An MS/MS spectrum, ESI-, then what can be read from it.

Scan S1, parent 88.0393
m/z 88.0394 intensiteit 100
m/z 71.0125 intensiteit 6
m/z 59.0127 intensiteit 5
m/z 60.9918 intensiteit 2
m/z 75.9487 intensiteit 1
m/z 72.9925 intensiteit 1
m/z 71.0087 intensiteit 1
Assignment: Composition C3H6NO2-; not identified further. May be an in-source fragment.
Assigned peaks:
88.0394 precursor
71.0125 C3H3O2-
59.0127 C2H3O2-

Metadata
Organism listed for the study: Rattus norvegicus
Mass spectrometer: Thermo Q Exactive HF-X Orbitrap
This injection: method: negative ion mode, reversed phase HSS T3; chromatography: Reversed phase; ACQUITY UPLC HSS T3 (100 x 2.1mm,1.8um); material: Rat H9C2 cell line
Study: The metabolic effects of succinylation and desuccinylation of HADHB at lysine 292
